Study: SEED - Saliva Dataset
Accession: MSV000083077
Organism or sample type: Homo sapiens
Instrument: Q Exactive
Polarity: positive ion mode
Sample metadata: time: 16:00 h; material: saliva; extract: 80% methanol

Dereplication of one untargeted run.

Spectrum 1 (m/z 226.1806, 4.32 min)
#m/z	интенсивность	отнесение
55.055	126	C4H7+ (C9H17NO2 lost)
57.070	102	C4H9+ (C9H15NO2 lost)
67.055	111	C5H7+ (C8H17NO2 lost)
69.070	139	C5H9+ (C8H15NO2 lost)
81.070	330	C6H9+ (C7H15NO2 lost)
83.086	305	C6H11+ (C7H13NO2 lost)
93.070	117	C7H9+ (C6H15NO2 lost)
95.086	268	C7H11+ (C6H13NO2 lost)
97.065	90	C6H9O+ (C7H15NO lost)
97.101	219	C7H13+ (C6H11NO2 lost)
107.086	204	C8H11+ (C5H13NO2 lost)
111.081	94	C7H11O+ (C6H13NO lost)
121.102	180	C9H13+ (C4H11NO2 lost)
124.112	88	C8H14N+ (C5H10O2 lost)
138.128	69	C9H16N+ (C4H8O2 lost)
163.149	411	C12H19+ (CH5NO2 lost)
173.133	93
180.175	738	C12H22N+ (CH2O2 lost)
181.159	131	C12H21O+ (CH3NO lost)
198.186	107
208.170	89
226.181	1000	C13H24NO2+ precursor
Assignment: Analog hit: FA 13:1;O2 | [M+H-H2O]+ | delta -0.9840 | +HN -O. 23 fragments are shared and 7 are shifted. Ion formula C13H24NO2+. Likely change: O replaced by NH (such as acid to amide). The scaffold is a hypothesis.

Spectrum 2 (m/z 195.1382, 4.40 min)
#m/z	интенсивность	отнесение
58.066	337
67.055	485	C5H7+ (C7H12O2 lost)
69.070	256	C5H9+ (C7H10O2 lost)
71.952	203
79.055	346	C6H7+ (C6H12O2 lost)
81.070	1000	C6H9+ (C6H10O2 lost)
91.055	223	C7H7+ (C5H12O2 lost)
93.070	658	C7H9+ (C5H10O2 lost)
95.086	563	C7H11+ (C5H8O2 lost)
107.086	412	C8H11+ (C4H8O2 lost)
113.964	665
121.065	174	C8H9O+ (C4H10O lost)
121.101	245	C9H13+ (C3H6O2 lost)
131.974	388
133.102	411	C10H13+ (C2H6O2 lost)
135.044	725
135.117	681	C10H15+ (C2H4O2 lost)
136.048	316
149.133	413	C11H17+ (CH2O2 lost)
159.117	270	C12H15+ (2 H2O lost)
177.128	379	C12H17O+ (H2O lost)
195.139	620	C12H19O2+ precursor
Assignment: Composition C12H19O2+; not identified further.

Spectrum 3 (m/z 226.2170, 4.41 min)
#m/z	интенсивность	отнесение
57.071	40	C4H9+ (C10H19NO lost)
83.086	56	C6H11+ (C8H17NO lost)
86.061	48	C4H8NO+ (C10H20 lost)
95.085	56	C7H11+ (C7H17NO lost)
97.102	52	C7H13+ (C7H15NO lost)
100.076	227	C5H10NO+ (C9H18 lost)
144.999	39
226.217	1000	C14H28NO+ precursor
Assignment: Composition C14H28NO+; not identified further.
